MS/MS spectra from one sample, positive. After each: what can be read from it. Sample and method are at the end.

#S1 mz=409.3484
69.071 (44, C5H9+), 81.071 (34, C6H9+), 93.071 (30, C7H9+), 95.087 (56, C7H11+), 105.071 (28, C8H9+), 107.086 (47, C8H11+), 109.102 (40, C8H13+), 119.087 (30, C9H11+), 121.102 (50), 133.102 (32, C10H13+), 135.118 (51, C10H15+), 147.118 (38, C11H15+), 159.118 (28, C12H15+), 161.133 (40, C12H17+), 187.149 (28, C14H19+), 189.165 (30, C14H21+), 191.180 (92, C14H23+), 409.349 (100, C29H45O+ (precursor))
Interpretation: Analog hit: Ursolic acid | CC1CCC2(C(=O)O)CCC3(C)C(=CCC4C5(C)CCC(O)C(C)(C)C5CCC43C)C2C1C | [M+H-H2O]+ | delta -30.0106 | -CH2O. Ion formula C29H45O+. Treat the relationship as a lead only. Elutes at 6.1 min.

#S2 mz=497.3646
81.071 (25, C6H9+), 95.086 (45, C7H11+), 107.086 (34, C8H11+), 109.102 (28, C8H13+), 119.086 (59, C9H11+), 121.102 (25), 133.102 (46, C10H13+), 135.118 (28, C10H15+), 147.117 (36, C11H15+), 159.118 (25, C12H15+), 161.133 (34, C12H17+), 189.165 (78, C14H21+), 191.180 (27, C14H23+), 201.165 (70, C15H21+), 203.180 (70, C15H23+), 247.170 (49, C16H23O2+), 437.343 (89, C30H45O2+), 497.364 (100, C32H49O4+ (precursor))
Interpretation: The ion is C32H49O4+. Estimated probability 1.00. Elutes at 6.1 min.

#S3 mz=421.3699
57.071 (4, C4H9+), 69.071 (14, C5H9+), 81.071 (4, C6H9+), 83.087 (8, C6H11+), 93.071 (15, C7H9+), 95.086 (18, C7H11+), 97.102 (4, C7H13+), 109.102 (7, C8H13+), 111.081 (13, C7H11O+), 119.086 (3, C9H11+), 139.076 (21, C8H11O2+), 153.092 (12, C9H13O2+), 167.108 (4, C10H15O2+), 181.123 (4, C11H17O2+), 195.139 (8, C12H19O2+), 207.139 (4, C13H19O2+), 403.359 (42, C27H47O2+), 421.370 (100, C27H49O3+ (precursor))
Interpretation: The ion is C27H49O3+. Estimated probability 0.99. Elutes at 6.2 min.

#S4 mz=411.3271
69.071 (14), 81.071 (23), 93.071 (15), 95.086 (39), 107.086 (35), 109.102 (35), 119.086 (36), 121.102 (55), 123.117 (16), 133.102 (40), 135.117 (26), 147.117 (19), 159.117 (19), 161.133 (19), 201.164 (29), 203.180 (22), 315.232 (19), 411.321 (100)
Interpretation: No annotation. Elutes at 6.2 min.

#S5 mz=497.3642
95.087 (10, C7H11+), 109.102 (9, C8H13+), 119.086 (14, C9H11+), 121.102 (10), 133.102 (9, C10H13+), 147.118 (9, C11H15+), 149.096 (10, C10H13O+), 175.112 (8, C12H15O+), 189.164 (75, C14H21+), 215.144 (14, C15H19O+), 229.159 (41, C16H21O+), 231.175 (8, C16H23O+), 233.154 (34, C15H21O2+), 247.170 (12, C16H23O2+), 249.186 (12, C16H25O2+), 437.342 (17, C30H45O2+), 479.353 (14, C32H47O3+), 497.364 (100, C32H49O4+ (precursor))
Interpretation: The ion is C32H49O4+. Estimated probability 1.00. Elutes at 6.2 min.

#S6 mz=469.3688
95.086 (29, C7H11+), 107.086 (27, C8H11+), 119.086 (27, C9H11+), 121.102 (22), 133.102 (24, C10H13+), 147.117 (24, C11H15+), 161.133 (36, C12H17+), 163.149 (29, C12H19+), 175.148 (26, C13H19+), 187.149 (27, C14H19+), 215.180 (36, C16H23+), 229.196 (22, C17H25+), 241.196 (100, C18H25+), 301.217 (34, C20H29O2+), 391.337 (29, C29H43+), 409.348 (93, C29H45O+), 451.359 (31, C31H47O2+), 469.374 (76, C31H49O3+ (precursor))
Interpretation: The ion is C31H49O3+. Estimated probability 1.00. Elutes at 6.2 min.

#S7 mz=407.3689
69.071 (18, C5H9+), 81.071 (27, C6H9+), 95.086 (43, C7H11+), 107.086 (23, C8H11+), 109.102 (34, C8H13+), 119.086 (22, C9H11+), 121.102 (26), 123.118 (16, C9H15+), 133.102 (17, C10H13+), 135.117 (20, C10H15+), 147.117 (20, C11H15+), 149.133 (21, C11H17+), 159.117 (19, C12H15+), 161.133 (19, C12H17+), 189.164 (17, C14H21+), 203.180 (24, C15H23+), 217.196 (16, C16H25+), 407.372 (100, C30H47+ (precursor))
Interpretation: The ion is C30H47+. Estimated probability 0.97. Elutes at 6.2 min.

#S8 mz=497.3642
89.061 (8), 95.086 (11, C7H11+), 107.086 (8, C8H11+), 109.102 (8, C8H13+), 119.086 (10, C9H11+), 121.102 (10), 123.118 (6, C9H15+), 133.102 (11, C10H13+), 135.117 (6, C10H15+), 147.117 (8, C11H15+), 189.164 (37, C14H21+), 215.144 (11, C15H19O+), 229.159 (18, C16H21O+), 233.155 (16), 247.170 (11, C16H23O2+), 437.345 (15, C30H45O2+), 479.356 (10, C32H47O3+), 497.364 (100, C32H49O4+ (precursor))
Interpretation: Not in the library, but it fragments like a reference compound (CC(=CCCC(C)C1CCC2(C)C3=CCC4C(C)(C)C(=O)CCC4(C)C3CCC12C)C(=O)O) offset by +42.0106 = +C2H2O. Likely C32H48O4, observed as [M+H]+. Treat the relationship as a lead only. Elutes at 6.3 min.

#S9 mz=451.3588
81.071 (22, C6H9+), 95.086 (34, C7H11+), 107.086 (24, C8H11+), 109.102 (17, C8H13+), 119.086 (19, C9H11+), 121.102 (19), 123.117 (18, C9H15+), 135.117 (17, C10H15+), 149.133 (18, C11H17+), 161.133 (22, C12H17+), 163.148 (21, C12H19+), 175.149 (18, C13H19+), 201.165 (21, C15H21+), 215.180 (21, C16H23+), 241.196 (19, C18H25+), 253.196 (18, C19H25+), 391.337 (100, C29H43+), 451.358 (81, C31H47O2+ (precursor))
Interpretation: The ion is C31H47O2+. Likely class: Prenol lipids. Estimated probability 0.96. Elutes at 6.3 min.

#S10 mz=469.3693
95.086 (33, C7H11+), 107.086 (28, C8H11+), 119.086 (18, C9H11+), 121.102 (20), 135.118 (25, C10H15+), 147.117 (19, C11H15+), 149.133 (19, C11H17+), 161.133 (21, C12H17+), 163.149 (52, C12H19+), 201.165 (18, C15H21+), 215.180 (39, C16H23+), 229.196 (31, C17H25+), 241.196 (29, C18H25+), 391.337 (26, C29H43+), 409.348 (88, C29H45O+), 437.343 (22, C30H45O2+), 451.360 (27, C31H47O2+), 469.371 (100, C31H49O3+ (precursor))
Interpretation: The ion is C31H49O3+. Estimated probability 1.00. Elutes at 6.3 min.

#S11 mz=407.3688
69.071 (18, C5H9+), 81.071 (22, C6H9+), 95.086 (31, C7H11+), 105.071 (14, C8H9+), 107.086 (21, C8H11+), 109.102 (38, C8H13+), 119.086 (16, C9H11+), 121.102 (20), 123.117 (14, C9H15+), 133.102 (13, C10H13+), 135.117 (16, C10H15+), 147.117 (15, C11H15+), 149.133 (14, C11H17+), 161.133 (19, C12H17+), 175.149 (14, C13H19+), 187.149 (15, C14H19+), 189.164 (13, C14H21+), 407.369 (100, C30H47+ (precursor))
Interpretation: The ion is C30H47+. Estimated probability 0.97. Elutes at 6.3 min.

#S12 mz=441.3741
81.071 (19, C6H9+), 95.086 (48, C7H11+), 107.086 (23, C8H11+), 109.102 (43, C8H13+), 119.086 (16, C9H11+), 121.102 (30), 123.118 (20, C9H15+), 133.102 (15, C10H13+), 135.117 (18, C10H15+), 137.133 (16, C10H17+), 147.117 (16, C11H15+), 149.133 (19, C11H17+), 189.164 (15, C14H21+), 191.180 (24, C14H23+), 205.196 (15, C15H25+), 405.352 (58, C30H45+), 423.364 (64, C30H47O+), 441.375 (100, C30H49O2+ (precursor))
Interpretation: Ion C30H49O2+, likely [M+H]+ of C30H48O2; structure open. Likely class: Prenol lipids. Estimated probability 0.84. Elutes at 6.3 min.

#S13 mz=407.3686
69.071 (27, C5H9+), 81.071 (25, C6H9+), 95.086 (42, C7H11+), 107.086 (27, C8H11+), 109.102 (45, C8H13+), 119.086 (22, C9H11+), 121.102 (24), 123.118 (15, C9H15+), 135.117 (19, C10H15+), 147.117 (15, C11H15+), 149.133 (20, C11H17+), 161.133 (22, C12H17+), 175.148 (14, C13H19+), 187.149 (16, C14H19+), 189.164 (19, C14H21+), 203.180 (15, C15H23+), 217.196 (27, C16H25+), 407.369 (100, C30H47+ (precursor))
Interpretation: The ion is C30H47+. Estimated probability 0.97. Elutes at 6.3 min.

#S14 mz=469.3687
95.086 (30, C7H11+), 107.086 (39, C8H11+), 109.102 (29, C8H13+), 121.102 (32), 133.102 (23, C10H13+), 135.117 (28, C10H15+), 147.117 (19, C11H15+), 161.133 (22, C12H17+), 163.149 (41, C12H19+), 187.149 (20, C14H19+), 215.180 (36, C16H23+), 229.196 (24, C17H25+), 241.196 (32, C18H25+), 391.336 (37, C29H43+), 409.348 (100, C29H45O+), 437.341 (20), 451.359 (27, C31H47O2+), 469.375 (86)
Interpretation: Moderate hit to methyl betulonate, C=C(C)C1CCC2(C(=O)OC)CCC3(C)C(CCC4C5(C)CCC(=O)C(C)(C)C5CCC43C)C12; C31H48O3 as [M+H]+. The formula is firmer than the structure. Elutes at 6.3 min.

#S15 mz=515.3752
69.071 (10, C5H9+), 81.071 (12, C6H9+), 93.071 (11, C7H9+), 95.086 (25, C7H11+), 107.086 (12, C8H11+), 109.102 (15, C8H13+), 119.086 (14, C9H11+), 121.101 (14), 133.102 (11, C10H13+), 135.081 (9), 135.117 (13, C10H15+), 145.102 (9, C11H13+), 159.117 (9, C12H15+), 187.148 (11, C14H19+), 437.343 (18, C30H45O2+), 455.354 (26, C30H47O3+), 497.363 (9, C32H49O4+), 515.374 (100, C32H51O5+ (precursor))
Interpretation: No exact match. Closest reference: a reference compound, CC(=O)OC1CCC2(C)C3=C(CCC2C1(C)C)C1(C)CCC2(C)C(C(C)C)CCC2C1(C)C(=O)C3 ([M+H]+ 483.3833), shifted by +31.9898 (+O2). Likely C32H50O5, observed as [M+H]+. The scaffold is a hypothesis. Elutes at 6.3 min.

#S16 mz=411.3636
81.071 (43, C6H9+), 93.071 (25, C7H9+), 95.086 (100, C7H11+), 107.086 (37, C8H11+), 109.102 (54, C8H13+), 119.086 (40, C9H11+), 121.102 (57), 133.102 (36, C10H13+), 135.117 (30, C10H15+), 147.117 (64, C11H15+), 149.133 (33, C11H17+), 161.133 (27, C12H17+), 175.112 (52, C12H15O+), 191.107 (42), 191.180 (64, C14H23+), 193.123 (71), 203.180 (38, C15H23+), 411.364 (86, C29H47O+ (precursor))
Interpretation: The ion is C29H47O+. Estimated probability 1.00. Elutes at 6.3 min.

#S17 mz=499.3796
95.086 (19, C7H11+), 107.086 (12, C8H11+), 109.102 (14, C8H13+), 119.086 (19, C9H11+), 121.102 (15), 133.102 (13, C10H13+), 135.117 (13, C10H15+), 173.133 (11, C13H17+), 175.149 (11, C13H19+), 189.164 (36, C14H21+), 191.180 (19, C14H23+), 203.180 (13, C15H23+), 207.175 (17, C14H23O+), 215.180 (10, C16H23+), 243.175 (10, C17H23O+), 439.359 (10, C30H47O2+), 481.367 (19, C32H49O3+), 499.380 (100, C32H51O4+ (precursor))
Interpretation: The ion is C32H51O4+. Likely class: Prenol lipids. Estimated probability 1.00. Elutes at 6.3 min.

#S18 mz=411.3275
81.071 (54, C6H9+), 95.086 (100, C7H11+), 105.070 (33, C8H9+), 107.086 (47, C8H11+), 109.102 (63, C8H13+), 119.086 (50, C9H11+), 121.102 (51), 133.102 (41, C10H13+), 135.118 (37, C10H15+), 147.117 (71, C11H15+), 149.133 (40, C11H17+), 161.133 (31, C12H17+), 175.112 (62, C12H15O+), 191.107 (37, C12H15O2+), 191.180 (90, C14H23+), 193.123 (94, C12H17O2+), 203.180 (39, C15H23+), 393.355 (31)
Interpretation: Best ion formula, uncertain: C28H43O2+. Estimated probability 0.50. Elutes at 6.4 min.

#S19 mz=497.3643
81.071 (18, C6H9+), 95.086 (41, C7H11+), 107.086 (17, C8H11+), 109.102 (20, C8H13+), 113.060 (45, C6H9O2+), 119.086 (16, C9H11+), 121.102 (13), 133.101 (12, C10H13+), 145.102 (14, C11H13+), 159.117 (15, C12H15+), 173.132 (13, C13H17+), 201.164 (16, C15H21+), 229.196 (20, C17H25+), 323.274 (67, C24H35+), 325.289 (12, C24H37+), 437.343 (100, C30H45O2+), 479.353 (29, C32H47O3+), 497.365 (88, C32H49O4+ (precursor))
Interpretation: The ion is C32H49O4+. Estimated probability 1.00. Elutes at 6.4 min.

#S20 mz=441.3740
81.071 (31, C6H9+), 95.086 (78, C7H11+), 107.086 (41, C8H11+), 109.102 (68, C8H13+), 119.086 (32, C9H11+), 121.102 (49), 123.118 (36, C9H15+), 133.101 (30, C10H13+), 135.117 (27, C10H15+), 149.133 (27, C11H17+), 161.133 (25, C12H17+), 175.149 (31, C13H19+), 191.180 (26, C14H23+), 235.171 (27, C15H23O2+), 269.227 (29, C20H29+), 405.353 (97, C30H45+), 423.364 (93, C30H47O+), 441.375 (100, C30H49O2+ (precursor))
Interpretation: Ion C30H49O2+, likely [M+H]+ of C30H48O2; structure open. Estimated probability 0.84. Elutes at 6.4 min.

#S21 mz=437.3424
69.071 (11, C5H9+), 81.071 (18, C6H9+), 93.071 (11, C7H9+), 95.086 (28, C7H11+), 105.071 (9, C8H9+), 107.086 (15, C8H11+), 109.102 (16, C8H13+), 119.086 (11, C9H11+), 121.102 (15), 123.117 (12, C9H15+), 133.102 (12, C10H13+), 145.102 (12, C11H13+), 159.118 (9, C12H15+), 173.133 (11, C13H17+), 219.139 (30, C14H19O2+), 324.283 (33), 419.332 (9, C30H43O+), 437.342 (100, C30H45O2+ (precursor))
Interpretation: The ion is C30H45O2+. Estimated probability 1.00. Co-elutes with S15, which gives this ion as a fragment: possibly formed in the source. Elutes at 6.4 min.

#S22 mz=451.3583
81.071 (21, C6H9+), 95.086 (34, C7H11+), 107.086 (19, C8H11+), 109.102 (17, C8H13+), 119.086 (17, C9H11+), 121.102 (25), 135.117 (20, C10H15+), 161.133 (31, C12H17+), 163.149 (19, C12H19+), 175.149 (20, C13H19+), 187.148 (18, C14H19+), 189.164 (20, C14H21+), 201.164 (27, C15H21+), 215.180 (20, C16H23+), 241.195 (22, C18H25+), 253.196 (23, C19H25+), 391.337 (100, C29H43+), 451.360 (86, C31H47O2+ (precursor))
Interpretation: The ion is C31H47O2+. Estimated probability 1.00. Elutes at 6.4 min.

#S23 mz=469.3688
95.086 (32, C7H11+), 107.086 (27, C8H11+), 119.086 (23, C9H11+), 121.102 (20), 133.102 (21, C10H13+), 135.117 (23, C10H15+), 161.133 (26, C12H17+), 163.149 (38, C12H19+), 187.148 (24, C14H19+), 215.180 (31, C16H23+), 229.196 (22, C17H25+), 241.196 (48, C18H25+), 255.211 (20, C19H27+), 301.217 (20, C20H29O2+), 391.337 (36, C29H43+), 409.348 (96, C29H45O+), 451.359 (37, C31H47O2+), 469.371 (100, C31H49O3+ (precursor))
Interpretation: The ion is C31H49O3+. Likely class: Prenol lipids. Estimated probability 1.00. Elutes at 6.4 min.

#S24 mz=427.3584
69.071 (10, C5H9+), 81.071 (9, C6H9+), 83.086 (3, C6H11+), 93.071 (3, C7H9+), 95.087 (15, C7H11+), 105.071 (3, C8H9+), 107.086 (9, C8H11+), 109.102 (10, C8H13+), 119.086 (3, C9H11+), 121.065 (7, C8H9O+), 121.102 (12), 123.117 (7, C9H15+), 135.117 (10, C10H15+), 161.134 (4, C12H17+), 163.149 (9, C12H19+), 215.145 (10, C15H19O+), 409.349 (10, C29H45O+), 427.360 (100, C29H47O2+ (precursor))
Interpretation: Ion C29H47O2+, likely [M+H]+ of C29H46O2; structure open. Likely class: Prenol lipids. Estimated probability 0.85. Elutes at 6.4 min.
Ranked candidates for C29H46O2 [M+H]+: 25% CC(C)CCCC(C)C1CCC2C3C(=O)C=C4C(C)(C)C(=O)CCC4(C)C3CCC12C; 10% CC1C(=O)CCC2C1(C)CC(=O)C1C3(C)CC4(C)CCC(C)(C)CC4CC3CCC21C; 8% CC1(C)CCC2(C)CCC3C(=CC(=O)C4C3(C)CCC3C(C)(C)C(O)CCC34C)C2C1; 3% CC1(C)CCCC2(C)C1CCC1(C)C3CCC4C5CCC4(C(=O)OC5(C)C)C3CCC12; 54% other

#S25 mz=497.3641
69.071 (7, C5H9+), 81.071 (5, C6H9+), 89.060 (5), 95.086 (12, C7H11+), 107.086 (6, C8H11+), 109.102 (6, C8H13+), 119.086 (7, C9H11+), 121.102 (5), 133.102 (8, C10H13+), 159.118 (5, C12H15+), 173.133 (8, C13H17+), 187.149 (7, C14H19+), 189.165 (5, C14H21+), 233.155 (6, C15H21O2+), 419.334 (14, C30H43O+), 437.343 (56, C30H45O2+), 479.354 (31, C32H47O3+), 497.365 (100, C32H49O4+ (precursor))
Interpretation: The ion is C32H49O4+. Estimated probability 1.00. Elutes at 6.4 min.

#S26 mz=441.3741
69.071 (32, C5H9+), 81.071 (31, C6H9+), 95.086 (82, C7H11+), 107.086 (40, C8H11+), 109.102 (62, C8H13+), 119.086 (43, C9H11+), 121.102 (57), 123.117 (34, C9H15+), 133.102 (38, C10H13+), 135.117 (40, C10H15+), 147.117 (23, C11H15+), 149.133 (23, C11H17+), 159.117 (27, C12H15+), 161.133 (26, C12H17+), 191.180 (36, C14H23+), 405.354 (65, C30H45+), 423.371 (62), 441.378 (100, C30H49O2+ (precursor))
Interpretation: Ion C30H49O2+, likely [M+H]+ of C30H48O2; structure open. Likely class: Prenol lipids. Estimated probability 0.82. Elutes at 6.4 min.
Ranked candidates for C30H48O2 [M+H]+: 8% allobetulone, CC1(C)CCC23CCC4(C)C(CCC5C6(C)CCC(=O)C(C)(C)C6CCC54C)C2C1OC3; 6% Canophyllal, CC1C(=O)CCC2C1(C)CCC1C2(C)CCC2(C)C3CC(C)(C)CCC3(C=O)CCC12C; 86% other

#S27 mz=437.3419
81.071 (7, C6H9+), 95.086 (18, C7H11+), 107.086 (9, C8H11+), 109.102 (11, C8H13+), 135.080 (8, C9H11O+), 141.055 (9), 161.096 (9, C11H13O+), 173.132 (7, C13H17+), 175.112 (8, C12H15O+), 187.112 (23, C13H15O+), 191.179 (7, C14H23+), 201.128 (9, C14H17O+), 219.139 (15, C14H19O2+), 311.237 (11, C22H31O+), 325.254 (22, C23H33O+), 339.269 (42, C24H35O+), 340.277 (100), 437.342 (82, C30H45O2+ (precursor))
Interpretation: The ion is C30H45O2+. Estimated probability 1.00. Elutes at 6.4 min.

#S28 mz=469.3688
95.086 (39, C7H11+), 107.086 (31, C8H11+), 109.102 (30, C8H13+), 119.086 (28, C9H11+), 121.102 (31), 133.102 (23, C10H13+), 135.117 (33, C10H15+), 147.117 (22, C11H15+), 161.133 (29, C12H17+), 163.149 (42, C12H19+), 215.180 (40, C16H23+), 229.196 (29, C17H25+), 241.196 (50, C18H25+), 301.218 (24), 391.338 (39, C29H43+), 409.348 (93, C29H45O+), 451.360 (36, C31H47O2+), 469.375 (100)
Interpretation: Level 3: C31H48O3 | [M+H]+ | methyl betulonate or isomer | C1CC2C(C)(C)C(=O)CCC2(C)C2CCC3C4C(C(=C)C)CCC4(C(=O)OC)CCC3(C)C12C. Elutes at 6.4 min.

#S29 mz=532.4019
69.071 (8, C5H9+), 81.071 (8, C6H9+), 95.086 (19, C7H11+), 107.086 (8, C8H11+), 109.102 (13, C8H13+), 113.060 (26, C6H9O2+), 121.102 (7), 123.117 (9, C9H15+), 133.102 (9, C10H13+), 159.117 (10, C12H15+), 173.133 (7, C13H17+), 185.133 (7, C14H17+), 187.149 (7, C14H19+), 227.180 (13, C17H23+), 323.274 (20, C24H35+), 325.290 (8, C24H37+), 437.343 (100, C30H45O2+), 497.364 (64, C32H49O4+)
Interpretation: Ion C32H54NO5+, likely [M+NH4]+ of C32H50O5; structure open. Estimated probability 0.98. Elutes at 6.5 min.

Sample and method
Sample origin: Tabernaemontana crassa
Instrument: Q Exactive
Study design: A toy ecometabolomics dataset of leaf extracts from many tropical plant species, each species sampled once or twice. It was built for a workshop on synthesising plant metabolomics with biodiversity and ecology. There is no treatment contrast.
Material: leaves
Extract: ethyl acetate (100%)
Method: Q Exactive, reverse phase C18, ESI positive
Data set: sdiv ecometabolomics toydataset
Repository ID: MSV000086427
